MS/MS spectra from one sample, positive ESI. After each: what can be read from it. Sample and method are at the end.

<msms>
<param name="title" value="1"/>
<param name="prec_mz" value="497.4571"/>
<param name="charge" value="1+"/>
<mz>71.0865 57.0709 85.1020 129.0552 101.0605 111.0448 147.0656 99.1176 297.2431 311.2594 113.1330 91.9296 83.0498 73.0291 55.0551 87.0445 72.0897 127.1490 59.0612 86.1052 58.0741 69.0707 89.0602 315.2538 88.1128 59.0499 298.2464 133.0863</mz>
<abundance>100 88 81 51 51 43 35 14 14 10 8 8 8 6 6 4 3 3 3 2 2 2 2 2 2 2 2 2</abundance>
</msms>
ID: Ion formula C31H61O4+; adduct and structure open. Estimated probability 0.98. Observed at 15.2 min.

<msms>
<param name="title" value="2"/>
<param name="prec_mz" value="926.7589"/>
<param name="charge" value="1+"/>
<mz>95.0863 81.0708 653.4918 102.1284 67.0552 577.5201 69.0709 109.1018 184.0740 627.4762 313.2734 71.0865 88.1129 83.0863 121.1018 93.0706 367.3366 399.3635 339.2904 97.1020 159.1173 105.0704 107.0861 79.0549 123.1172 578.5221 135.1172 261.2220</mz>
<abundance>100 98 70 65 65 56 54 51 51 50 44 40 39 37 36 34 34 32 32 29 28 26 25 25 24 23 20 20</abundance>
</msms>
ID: Fragments are those of a phosphatidylcholine. Mass fits PC 46:2, C54H104NO8P, as [M+H]+. Observed at 15.2 min.

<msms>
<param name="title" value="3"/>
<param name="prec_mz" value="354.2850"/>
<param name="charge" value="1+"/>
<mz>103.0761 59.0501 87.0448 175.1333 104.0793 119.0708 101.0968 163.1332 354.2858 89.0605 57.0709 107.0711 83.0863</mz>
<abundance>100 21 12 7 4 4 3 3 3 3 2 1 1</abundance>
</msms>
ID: Ion C17H40NO6+, likely [M+NH4]+ of C17H36O6; structure open. Estimated probability 0.95. Observed at 15.0 min.
Chance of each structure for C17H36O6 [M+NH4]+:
42% CCCCOCCOCCOCOCCOCCOCCCC
58% something else

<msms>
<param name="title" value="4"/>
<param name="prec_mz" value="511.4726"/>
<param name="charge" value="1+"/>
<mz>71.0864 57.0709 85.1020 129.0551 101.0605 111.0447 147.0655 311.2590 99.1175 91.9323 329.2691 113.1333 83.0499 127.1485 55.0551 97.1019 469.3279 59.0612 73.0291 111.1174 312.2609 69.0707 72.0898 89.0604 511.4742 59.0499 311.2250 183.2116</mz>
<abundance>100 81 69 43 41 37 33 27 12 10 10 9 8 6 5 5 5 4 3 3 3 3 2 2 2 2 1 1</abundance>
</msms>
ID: Ion formula C32H63O4+; adduct and structure open. Class: Fatty Acyls. Estimated probability 0.99. Observed at 15.1 min.

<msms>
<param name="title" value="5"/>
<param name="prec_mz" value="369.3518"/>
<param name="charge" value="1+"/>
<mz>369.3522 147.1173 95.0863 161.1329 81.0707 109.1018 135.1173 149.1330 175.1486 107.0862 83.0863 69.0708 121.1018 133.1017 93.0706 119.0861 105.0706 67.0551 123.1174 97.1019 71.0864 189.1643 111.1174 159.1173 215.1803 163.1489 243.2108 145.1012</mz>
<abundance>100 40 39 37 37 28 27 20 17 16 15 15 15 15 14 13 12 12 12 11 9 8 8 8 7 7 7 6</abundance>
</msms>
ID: Ion formula C27H45+; adduct and structure open. Class: Steroids and steroid derivatives. Estimated probability 1.00. Observed at 15.2 min.

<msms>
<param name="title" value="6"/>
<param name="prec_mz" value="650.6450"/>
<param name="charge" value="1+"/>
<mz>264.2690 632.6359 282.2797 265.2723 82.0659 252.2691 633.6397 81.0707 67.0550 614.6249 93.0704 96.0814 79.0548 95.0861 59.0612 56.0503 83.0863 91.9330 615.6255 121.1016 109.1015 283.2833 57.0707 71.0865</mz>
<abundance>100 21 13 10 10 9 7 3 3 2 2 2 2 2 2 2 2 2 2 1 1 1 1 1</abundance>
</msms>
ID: Fragments are those of a ceramide. Mass fits Cer 18:1;O2/24:0, C42H83NO3, as [M+H]+. Observed at 15.1 min.

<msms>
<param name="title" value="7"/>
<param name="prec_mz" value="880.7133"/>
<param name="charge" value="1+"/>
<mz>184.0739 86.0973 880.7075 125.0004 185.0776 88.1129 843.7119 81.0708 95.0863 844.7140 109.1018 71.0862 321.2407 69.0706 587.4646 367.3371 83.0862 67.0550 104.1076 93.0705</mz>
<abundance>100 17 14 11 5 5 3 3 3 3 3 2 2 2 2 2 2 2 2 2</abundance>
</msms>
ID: [M+H]+ of PC O-44:4, C52H98NO7P (rule-based lipid annotation). Observed at 15.0 min.

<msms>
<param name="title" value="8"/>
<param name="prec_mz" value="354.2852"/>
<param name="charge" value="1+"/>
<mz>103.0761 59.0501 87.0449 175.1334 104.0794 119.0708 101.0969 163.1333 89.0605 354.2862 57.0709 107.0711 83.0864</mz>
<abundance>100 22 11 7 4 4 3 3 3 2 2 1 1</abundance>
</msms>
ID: Ion C17H40NO6+, likely [M+NH4]+ of C17H36O6; structure open. Estimated probability 0.95. Observed at 15.1 min.
Chance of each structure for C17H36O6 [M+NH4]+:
42% CCCCOCCOCCOCOCCOCCOCCCC
58% something else

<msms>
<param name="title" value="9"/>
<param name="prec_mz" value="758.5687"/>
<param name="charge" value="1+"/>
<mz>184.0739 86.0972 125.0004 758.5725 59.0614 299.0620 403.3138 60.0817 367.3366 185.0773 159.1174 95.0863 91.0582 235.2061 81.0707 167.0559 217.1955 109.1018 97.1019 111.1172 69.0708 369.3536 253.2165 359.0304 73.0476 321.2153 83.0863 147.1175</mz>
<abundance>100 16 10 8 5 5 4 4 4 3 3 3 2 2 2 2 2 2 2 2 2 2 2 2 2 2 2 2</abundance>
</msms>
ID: Lipid: PC 34:2 (C42H80NO8P, [M+H]+). Observed at 15.1 min.

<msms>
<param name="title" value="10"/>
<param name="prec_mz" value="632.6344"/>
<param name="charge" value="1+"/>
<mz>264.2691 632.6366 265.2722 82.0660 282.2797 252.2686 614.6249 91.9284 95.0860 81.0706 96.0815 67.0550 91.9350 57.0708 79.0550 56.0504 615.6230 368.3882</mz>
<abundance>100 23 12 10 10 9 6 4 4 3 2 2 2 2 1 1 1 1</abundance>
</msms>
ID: Ion formula C42H82NO2+; adduct and structure open. Class: Sphingolipids. Estimated probability 1.00. Observed at 15.1 min.

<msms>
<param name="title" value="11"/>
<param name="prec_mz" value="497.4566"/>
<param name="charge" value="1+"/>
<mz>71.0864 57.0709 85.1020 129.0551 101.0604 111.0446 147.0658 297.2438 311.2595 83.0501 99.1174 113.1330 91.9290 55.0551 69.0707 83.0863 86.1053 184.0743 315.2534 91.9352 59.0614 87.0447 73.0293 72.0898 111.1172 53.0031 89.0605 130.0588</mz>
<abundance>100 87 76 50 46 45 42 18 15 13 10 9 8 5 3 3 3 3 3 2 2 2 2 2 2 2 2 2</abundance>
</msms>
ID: Ion formula C31H61O4+; adduct and structure open. Estimated probability 0.99. Observed at 15.0 min.

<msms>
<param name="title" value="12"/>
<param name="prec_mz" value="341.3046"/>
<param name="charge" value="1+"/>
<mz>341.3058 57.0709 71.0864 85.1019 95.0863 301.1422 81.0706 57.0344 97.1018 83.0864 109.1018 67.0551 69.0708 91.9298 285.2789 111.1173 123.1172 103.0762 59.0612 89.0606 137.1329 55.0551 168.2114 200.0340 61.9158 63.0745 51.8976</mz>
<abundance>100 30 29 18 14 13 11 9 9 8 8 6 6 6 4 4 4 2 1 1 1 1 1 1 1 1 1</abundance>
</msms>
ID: Ion formula C21H41O3+; adduct and structure open. May be an in-source fragment. Estimated probability 1.00. Observed at 15.0 min.

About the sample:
Organism: Homo sapiens
Instrument: Q-Exactive
Preparation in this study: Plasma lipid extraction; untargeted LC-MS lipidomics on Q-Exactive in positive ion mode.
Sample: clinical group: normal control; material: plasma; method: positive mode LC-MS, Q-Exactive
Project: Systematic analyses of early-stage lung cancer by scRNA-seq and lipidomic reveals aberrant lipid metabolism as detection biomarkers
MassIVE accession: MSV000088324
